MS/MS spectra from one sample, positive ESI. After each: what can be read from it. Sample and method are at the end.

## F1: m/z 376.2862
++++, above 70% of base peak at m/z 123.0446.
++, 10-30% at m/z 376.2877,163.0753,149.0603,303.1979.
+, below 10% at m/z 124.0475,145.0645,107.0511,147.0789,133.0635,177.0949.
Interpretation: Composition C23H38NO3+; not identified further. tR 7.3 min.
Peak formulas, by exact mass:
123.0446: C7H7O2+
149.0603: C9H9O2+
163.0753: C10H11O2+
303.1979: C19H27O3+ (C4H11N lost)
376.2877: C23H38NO3+ precursor

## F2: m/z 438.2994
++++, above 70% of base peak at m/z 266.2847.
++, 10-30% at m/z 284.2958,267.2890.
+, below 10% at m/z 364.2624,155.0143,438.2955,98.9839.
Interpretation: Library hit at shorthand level: LPE O-16:1 | C21H44NO6P | [M+H]+. Double-bond position and branching are not determined. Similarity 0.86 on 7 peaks. tR 7.4 min.
Peak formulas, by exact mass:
98.9839: H4O4P+
266.2847: C18H36N+
284.2958: C18H38NO+
438.2955: C21H45NO6P+ precursor

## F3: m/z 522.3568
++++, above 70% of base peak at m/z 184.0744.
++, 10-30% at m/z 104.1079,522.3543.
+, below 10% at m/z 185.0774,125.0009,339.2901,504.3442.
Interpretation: [M+H]+ of LPC 18:1, C26H52NO7P (rule-based lipid annotation). tR 7.4 min.
Peak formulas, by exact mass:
104.1079: C5H14NO+
125.0009: C2H6O4P+
184.0744: C5H15NO4P+
522.3543: C26H53NO7P+ precursor

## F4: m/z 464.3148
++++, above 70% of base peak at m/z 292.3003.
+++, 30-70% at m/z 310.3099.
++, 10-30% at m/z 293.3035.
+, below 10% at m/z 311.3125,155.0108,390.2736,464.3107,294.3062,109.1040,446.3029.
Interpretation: Ion C23H47NO6P+, likely [M+H]+ of C23H46NO6P; structure open. Class: Glycerophospholipids. tR 7.8 min.
Ranked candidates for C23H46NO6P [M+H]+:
CCCCCC=CCC=CCCCCCCCCNCCOP(=O)(O)OCC(O)CO (in silico), p=0.14
other, p=0.86
Peak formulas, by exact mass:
155.0108: C3H8O5P+
292.3003: C20H38N+

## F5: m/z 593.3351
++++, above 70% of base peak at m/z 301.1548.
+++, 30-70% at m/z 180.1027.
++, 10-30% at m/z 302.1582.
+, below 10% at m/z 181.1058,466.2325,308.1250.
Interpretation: Ion C33H45N4O6+, likely [M+H]+ of C33H44N4O6; structure open. tR 7.5 min.
Ranked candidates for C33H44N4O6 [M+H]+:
Urobilinogen, CCC1=C(C)C(Cc2[nH]c(Cc3[nH]c(CC4NC(=O)C(C)=C4CC)c(C)c3CCC(=O)O)c(CCC(=O)O)c2C)NC1=O, p=0.30
other, p=0.70
Peak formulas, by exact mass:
180.1027: C10H14NO2+
301.1548: C17H21N2O3+

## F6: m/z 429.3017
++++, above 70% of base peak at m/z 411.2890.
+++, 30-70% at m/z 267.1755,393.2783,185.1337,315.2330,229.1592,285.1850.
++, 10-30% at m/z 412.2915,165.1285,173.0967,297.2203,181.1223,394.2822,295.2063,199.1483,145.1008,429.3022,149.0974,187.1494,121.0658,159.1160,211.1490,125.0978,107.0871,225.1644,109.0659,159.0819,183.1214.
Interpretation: Composition C27H41O4+; not identified further. tR 7.5 min.
Ranked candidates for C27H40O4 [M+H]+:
Gentrogenin, CC1CCC2(OC1)OC1CC3C4CC=C5CC(O)CCC5(C)C4CC(=O)C3(C)C1C2C, p=0.14
other, p=0.86
Peak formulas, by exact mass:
107.0871: C8H11+
109.0659: C7H9O+
121.0658: C8H9O+
125.0978: C8H13O+
149.0974: C10H13O+
159.0819: C11H11O+
165.1285: C11H17O+
173.0967: C12H13O+
181.1223: C11H17O2+
185.1337: C14H17+
187.1494: C14H19+
199.1483: C15H19+
211.1490: C16H19+
225.1644: C17H21+
229.1592: C16H21O+
267.1755: C19H23O+
285.1850: C19H25O2+
295.2063: C21H27O+
315.2330: C21H31O2+
411.2890: C27H39O3+ (H2O lost)
429.3022: C27H41O4+ precursor

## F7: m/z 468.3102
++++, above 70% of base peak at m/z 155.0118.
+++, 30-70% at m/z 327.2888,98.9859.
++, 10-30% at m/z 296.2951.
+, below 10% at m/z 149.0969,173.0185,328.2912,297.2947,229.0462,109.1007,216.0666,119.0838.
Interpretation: lysophosphatidylethanolamine; LPE 17:0; C22H46NO7P; [M+H]+. tR 7.5 min.
Peak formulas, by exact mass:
98.9859: H4O4P+
149.0969: C10H13O+
155.0118: C3H8O5P+
296.2951: C19H38NO+

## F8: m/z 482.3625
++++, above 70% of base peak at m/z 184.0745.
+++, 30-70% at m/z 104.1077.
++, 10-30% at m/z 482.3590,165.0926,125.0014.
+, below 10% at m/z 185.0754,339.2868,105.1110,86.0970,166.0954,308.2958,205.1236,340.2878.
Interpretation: Tentative: LPC O-16:0 (C24H52NO6P, [M+H]+). The spectrum gives chain length, not branching or attachment site. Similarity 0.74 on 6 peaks. tR 7.4 min.
Peak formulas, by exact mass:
86.0970: C5H12N+
104.1077: C5H14NO+
125.0014: C2H6O4P+
184.0745: C5H15NO4P+
482.3590: C24H53NO6P+ precursor

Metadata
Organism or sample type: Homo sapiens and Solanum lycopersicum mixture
MS platform: maXis
Preparation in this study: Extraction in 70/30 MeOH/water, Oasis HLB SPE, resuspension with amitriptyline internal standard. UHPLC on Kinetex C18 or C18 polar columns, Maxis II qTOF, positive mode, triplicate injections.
Extract: 70/30 methanol/water, SPE Oasis HLB
Material: mixture of human serum (NIST SRM 1950), human fecal extracts and tomato seedling extract
Serum percent: 0
Study: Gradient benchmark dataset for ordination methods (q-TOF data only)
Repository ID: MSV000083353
